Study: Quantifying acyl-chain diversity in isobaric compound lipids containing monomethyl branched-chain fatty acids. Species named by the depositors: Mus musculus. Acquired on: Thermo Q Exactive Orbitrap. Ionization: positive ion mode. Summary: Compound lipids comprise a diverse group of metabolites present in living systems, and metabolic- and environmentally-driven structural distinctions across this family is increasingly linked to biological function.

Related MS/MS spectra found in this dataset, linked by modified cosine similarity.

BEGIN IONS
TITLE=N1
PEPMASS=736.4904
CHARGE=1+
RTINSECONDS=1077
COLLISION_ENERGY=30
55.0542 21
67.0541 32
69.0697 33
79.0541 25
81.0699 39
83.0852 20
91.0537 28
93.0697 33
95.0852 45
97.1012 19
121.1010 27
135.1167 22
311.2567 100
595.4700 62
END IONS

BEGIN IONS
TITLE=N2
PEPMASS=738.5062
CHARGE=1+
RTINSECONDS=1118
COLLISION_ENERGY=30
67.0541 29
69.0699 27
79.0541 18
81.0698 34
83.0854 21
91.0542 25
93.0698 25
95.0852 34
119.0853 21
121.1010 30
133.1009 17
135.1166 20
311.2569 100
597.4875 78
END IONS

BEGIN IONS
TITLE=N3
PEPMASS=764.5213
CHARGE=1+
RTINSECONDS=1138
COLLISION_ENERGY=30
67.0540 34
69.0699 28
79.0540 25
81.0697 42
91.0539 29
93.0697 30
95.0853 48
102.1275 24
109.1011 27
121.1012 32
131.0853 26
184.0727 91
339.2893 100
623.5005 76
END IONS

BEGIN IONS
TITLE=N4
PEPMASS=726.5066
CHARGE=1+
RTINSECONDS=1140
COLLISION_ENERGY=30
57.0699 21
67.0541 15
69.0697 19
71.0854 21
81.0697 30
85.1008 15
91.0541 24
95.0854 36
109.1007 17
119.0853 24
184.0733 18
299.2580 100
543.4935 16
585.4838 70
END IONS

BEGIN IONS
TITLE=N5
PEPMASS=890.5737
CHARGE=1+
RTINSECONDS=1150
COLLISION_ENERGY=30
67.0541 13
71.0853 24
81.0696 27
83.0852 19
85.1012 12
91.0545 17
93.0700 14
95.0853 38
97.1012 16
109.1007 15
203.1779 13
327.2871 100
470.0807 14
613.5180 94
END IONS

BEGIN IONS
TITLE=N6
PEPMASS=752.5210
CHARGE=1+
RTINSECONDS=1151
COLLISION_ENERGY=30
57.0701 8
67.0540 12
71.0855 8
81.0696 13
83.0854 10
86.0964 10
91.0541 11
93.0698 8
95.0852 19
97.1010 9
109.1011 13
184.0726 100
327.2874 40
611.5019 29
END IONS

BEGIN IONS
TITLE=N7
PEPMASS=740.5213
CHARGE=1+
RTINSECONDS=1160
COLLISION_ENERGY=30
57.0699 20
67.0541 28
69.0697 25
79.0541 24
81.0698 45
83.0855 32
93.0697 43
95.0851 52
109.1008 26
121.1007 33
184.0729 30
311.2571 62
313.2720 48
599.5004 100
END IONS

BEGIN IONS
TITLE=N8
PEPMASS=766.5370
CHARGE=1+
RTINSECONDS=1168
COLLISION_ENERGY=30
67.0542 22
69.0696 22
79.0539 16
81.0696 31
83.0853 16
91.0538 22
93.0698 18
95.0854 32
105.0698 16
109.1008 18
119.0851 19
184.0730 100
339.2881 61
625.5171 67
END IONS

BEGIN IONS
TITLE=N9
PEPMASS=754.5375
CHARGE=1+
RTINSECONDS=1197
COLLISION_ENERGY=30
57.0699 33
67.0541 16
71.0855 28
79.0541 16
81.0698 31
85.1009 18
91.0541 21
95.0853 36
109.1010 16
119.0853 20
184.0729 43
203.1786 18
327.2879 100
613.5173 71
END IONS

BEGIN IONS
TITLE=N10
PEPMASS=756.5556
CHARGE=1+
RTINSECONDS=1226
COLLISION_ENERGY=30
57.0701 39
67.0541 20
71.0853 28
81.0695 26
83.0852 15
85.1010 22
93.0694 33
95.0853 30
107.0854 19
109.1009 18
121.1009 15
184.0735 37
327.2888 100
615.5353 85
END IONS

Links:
N2 - N1: 2.0158 (+H2)
N8 - N2: 28.0308 (+C2H4)
N9 - N2: 16.0313 (+CH4)
N7 - N2: 2.0151 (+H2)
N8 - N3: 2.0157 (+H2)
N8 - N4: 40.0304 (+C3H4)
N9 - N6: 2.0165 (+H2)
N10 - N9: 2.0181 (+H2)
N5 - N9: 136.0362 (+C4H8O5)

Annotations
N1: Fragments are those of a phosphatidylethanolamine. Mass fits PE 36:6, C41H70NO8P, as [M+H]+.
N2: Ion formula C41H73NO8P+; adduct and structure open.
N8: Ion formula C43H77NO8P+; adduct and structure open.
N9: Ion formula C42H77NO8P+; adduct and structure open.
N7: Ion formula C41H75NO8P+; adduct and structure open. Likely class: Glycerophospholipids.
N3: Main product ions: 339.2893 C21H39O3+, 184.0727 C5H15NO4P+, 95.0853 C7H11+, 81.0697 C6H9+. Ion formula C43H75NO8P+; adduct and structure open.
N4: Ion formula C40H73NO8P+; adduct and structure open. Likely class: Glycerophospholipids.
N6: Ion formula C42H75NO8P+; adduct and structure open. Likely class: Glycerophospholipids.
N10: Ion formula C42H79NO8P+; adduct and structure open.
N5: phosphatidylinositol; PI 37:4; C46H81O13P; [M+NH4]+. Sum composition; the individual chains are not resolved.
